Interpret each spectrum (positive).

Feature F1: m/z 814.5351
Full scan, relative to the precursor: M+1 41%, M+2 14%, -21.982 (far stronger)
[86.0962,226] "C5H12N+";
[95.0853,28];
[146.9816,821] "C2H5NaO4P+";
[149.1362,21];
[184.0731,156];
[255.2821,23];
[325.2732,54] "C20H37O3+";
[400.3641,21];
[453.2379,38];
[609.4821,100];
[631.3325,25];
[631.4692,999];
[632.4766,97] "C36H68NNaO4P+";
[755.4624,247] "C42H69NaO8P+";
[814.5356,155] "C45H78NNaO8P+ (precursor)"
What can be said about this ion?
Likely formula C45H78NO8P ([M+Na]+, ion C45H78NNaO8P+). Class: Glycerophospholipids. Confidence 0.99. Elutes at 523 s. CE 30.

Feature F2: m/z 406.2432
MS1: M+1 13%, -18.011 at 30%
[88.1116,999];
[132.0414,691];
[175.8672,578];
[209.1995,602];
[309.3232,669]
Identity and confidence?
Unassigned. Elutes at 523 s. CE 30.

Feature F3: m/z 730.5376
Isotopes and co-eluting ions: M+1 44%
[86.0963,27];
[184.0733,999] "C5H15NO4P+"
Best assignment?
Ion formula C40H77NO8P+; adduct and structure open. Class: Glycerophospholipids. Confidence 1.00. Elutes at 524 s. CE 30.

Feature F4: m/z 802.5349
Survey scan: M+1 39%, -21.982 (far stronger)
[86.0963,271] "C5H12N+";
[141.9464,21];
[146.9816,874] "C2H5NaO4P+";
[161.1331,25];
[184.0731,219];
[339.2897,29];
[394.9846,24];
[461.2073,49];
[494.1621,27];
[597.4915,140];
[619.3380,42];
[619.4694,999];
[620.4747,78];
[685.6033,23];
[743.4599,365] "C41H69NaO8P+";
[802.5350,186] "C44H78NNaO8P+ (precursor)"
Identity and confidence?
Likely formula C44H78NO8P ([M+Na]+, ion C44H78NNaO8P+). Class: Glycerophospholipids. Confidence 0.96. Elutes at 525 s. CE 30.

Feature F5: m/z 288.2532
[51.0773,158];
[88.0755,586] "C4H10NO+";
[106.0858,999] "C4H12NO2+";
[227.1998,274] "C14H27O2+";
[244.8153,177]
Identity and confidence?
[M+H]+ of C16H33NO3: Lauryl diethanolamide, CCCCCCCCCCCC(=O)N(CCO)CCO, or an isomer much like it. Class: Fatty Acyls. Confidence 0.98. Elutes at 525 s. CE 30.
Chance of each structure for C16H33NO3 [M+H]+: Lauryl diethanolamide, CCCCCCCCCCCC(=O)N(CCO)CCO (0.16); other (0.84)

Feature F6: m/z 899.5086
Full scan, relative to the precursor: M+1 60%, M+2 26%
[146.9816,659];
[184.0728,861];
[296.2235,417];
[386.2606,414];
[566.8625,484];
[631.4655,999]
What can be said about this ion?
Unassigned. Elutes at 525 s. CE 30.

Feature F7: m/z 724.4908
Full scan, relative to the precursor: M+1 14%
[117.0685,405];
[195.9887,339];
[200.9782,419] "C3H6O8P+";
[299.2564,697];
[385.0724,342];
[404.3843,356];
[583.4730,999]
Best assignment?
[M+H]+ of PE 35:5, C40H70NO8P (rule-based lipid annotation). Elutes at 525 s. CE 30.

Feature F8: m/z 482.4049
[89.0597,999];
[95.0544,310];
[133.0861,743];
[169.2151,369];
[177.1115,501];
[283.1752,780] "C12H27O7+"
What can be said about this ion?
Likely formula C25H52O7 ([M+NH4]+, ion C25H56NO7+). Class: Organooxygen compounds. Confidence 0.91. Elutes at 525 s. CE 30.
Chance of each structure for C25H52O7 [M+NH4]+: CCCCCCCCCCCCCOCCOCCOCCOCCOCCOCCO (0.28); CCCCCCCCCCCC(C)OCCOCCOCCOCCOCCOCCO (in silico) (0.06); other (0.66)

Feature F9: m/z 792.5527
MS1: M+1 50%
[86.0962,32];
[184.0732,999] "C5H15NO4P+"
Best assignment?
Tentative composition C45H79NO8P+. Elutes at 526 s. CE 30.

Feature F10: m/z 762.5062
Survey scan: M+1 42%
[81.0697,219] "C6H9+";
[91.0540,251] "C7H7+";
[93.0700,213] "C7H9+";
[95.0854,263] "C7H11+";
[121.1019,207] "C9H13+";
[184.0753,259] "C12H10NO+";
[190.2015,148];
[221.9084,146];
[297.9863,176] "C11H7O8P+•";
[403.1750,173];
[621.4873,999] "C41H65O4+"
Annotation?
Ion formula C43H73NO8P+; adduct and structure open. Class: Glycerophospholipids. Confidence 0.97. Elutes at 526 s. CE 30.

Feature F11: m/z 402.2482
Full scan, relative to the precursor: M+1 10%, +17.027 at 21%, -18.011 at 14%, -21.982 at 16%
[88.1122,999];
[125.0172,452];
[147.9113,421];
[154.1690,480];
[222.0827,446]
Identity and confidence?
No annotation. Elutes at 527 s. CE 30.

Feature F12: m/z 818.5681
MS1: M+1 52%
[86.0963,47] "C5H12N+";
[184.0730,999] "C5H15NO4P+"
Identity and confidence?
Ion formula C47H81NO8P+; adduct and structure open. Class: Glycerophospholipids. Confidence 0.94. Elutes at 527 s. CE 30.

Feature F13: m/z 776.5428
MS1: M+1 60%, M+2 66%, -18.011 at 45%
[149.0120,981];
[551.3412,877];
[563.9454,956];
[587.5024,950] "C38H67O4+";
[684.4596,999]
What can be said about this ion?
[M+NH4]+ of PG 35:3, C41H75O10P (rule-based lipid annotation). Elutes at 527 s. CE 30.

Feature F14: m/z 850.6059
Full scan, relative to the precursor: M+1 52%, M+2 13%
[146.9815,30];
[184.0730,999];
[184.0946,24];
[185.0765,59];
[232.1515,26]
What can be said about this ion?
No confident match or formula. Elutes at 527 s. CE 30.

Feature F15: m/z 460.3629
[88.1120,310];
[102.1282,317];
[119.0849,357] "C9H11+";
[159.0648,999] "C7H11O4+";
[253.1036,280];
[372.8941,363];
[383.3180,464]
What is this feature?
Ion formula C25H50NO6+; adduct and structure open. Class: Glycerolipids. Confidence 0.99. Elutes at 527 s. CE 30.

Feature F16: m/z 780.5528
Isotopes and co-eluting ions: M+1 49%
[86.0962,31];
[184.0732,999] "C5H15NO4P+"
What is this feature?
Likely formula C44H78NO8P ([M+H]+, ion C44H79NO8P+). Class: Glycerophospholipids. Confidence 1.00. Elutes at 527 s. CE 30.

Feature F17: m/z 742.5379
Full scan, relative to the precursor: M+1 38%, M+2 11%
[86.0961,25];
[184.0730,999] "C5H15NO4P+";
[742.5371,20] "C41H77NO8P+ (precursor)"
Annotation?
Ion formula C41H77NO8P+; adduct and structure open. Class: Glycerophospholipids. Confidence 0.99. Elutes at 528 s. CE 30.

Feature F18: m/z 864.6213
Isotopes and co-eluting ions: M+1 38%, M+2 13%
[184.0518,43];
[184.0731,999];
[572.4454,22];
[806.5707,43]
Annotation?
No confident match or formula. Elutes at 528 s. CE 30.

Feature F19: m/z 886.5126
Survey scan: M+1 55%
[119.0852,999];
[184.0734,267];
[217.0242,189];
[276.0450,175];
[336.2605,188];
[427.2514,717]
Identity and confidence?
No confident match or formula. Elutes at 528 s. CE 30.

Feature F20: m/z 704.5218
[184.0731,999] "C5H15NO4P+";
[225.9707,56];
[248.2216,58] "C13H30NO3+";
[290.9418,61];
[429.0070,56]
What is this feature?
PC 30:1, C38H74NO8P, [M+H]+; phosphatidylcholine by its class-specific fragments. Elutes at 529 s. CE 30.

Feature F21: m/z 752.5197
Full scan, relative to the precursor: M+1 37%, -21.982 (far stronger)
[86.0967,251] "C5H12N+";
[107.1415,122];
[146.9816,999] "C2H5NaO4P+";
[184.0725,186];
[259.9491,99];
[547.4706,266] "C35H63O4+";
[569.4535,630];
[693.4527,228];
[752.5172,307] "C40H76NNaO8P+ (precursor)"
What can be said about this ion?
Likely formula C40H76NO8P ([M+Na]+, ion C40H76NNaO8P+). Class: Glycerophospholipids. Confidence 0.96. Elutes at 529 s. CE 30.

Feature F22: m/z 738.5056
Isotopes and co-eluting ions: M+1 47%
[141.9422,159];
[298.2497,177];
[308.9443,182];
[518.1120,176];
[597.4885,999] "C39H65O4+"
Identity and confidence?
Lipid: PE 36:5 (C41H72NO8P, [M+H]+). Only the total of carbons and double bonds is known. Elutes at 530 s. CE 30.

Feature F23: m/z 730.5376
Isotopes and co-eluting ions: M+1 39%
[86.0963,25];
[184.0733,999] "C5H15NO4P+"
What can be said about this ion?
Ion formula C40H77NO8P+; adduct and structure open. Class: Glycerophospholipids. Confidence 1.00. Elutes at 530 s. CE 30.

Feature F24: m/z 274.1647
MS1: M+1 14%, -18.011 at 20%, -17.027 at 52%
[72.9854,530];
[111.0804,744] "C7H11O+";
[113.0599,794] "C6H9O2+";
[193.1237,657];
[218.2368,531];
[239.1281,999] "C13H19O4+"
Identity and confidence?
Likely formula C13H20O5 ([M+NH4]+, ion C13H24NO5+). Confidence 0.93. Elutes at 531 s. CE 30.

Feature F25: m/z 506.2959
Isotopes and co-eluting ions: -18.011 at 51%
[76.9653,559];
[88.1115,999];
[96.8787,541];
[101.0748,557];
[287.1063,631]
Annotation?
Unassigned. Elutes at 531 s. CE 30.

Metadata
Organism or sample type: Caenorhabditis elegans
Instrument: Thermo Orbitrap ID-X Tribrid
Material: whole worms (day 1 adults)
Genotype: osm-8(dr170) mutant
Time: day 1 adult
Method: positive mode lipidomics, C18
Medium: NGM plates with OP50, 51 mM NaCl
This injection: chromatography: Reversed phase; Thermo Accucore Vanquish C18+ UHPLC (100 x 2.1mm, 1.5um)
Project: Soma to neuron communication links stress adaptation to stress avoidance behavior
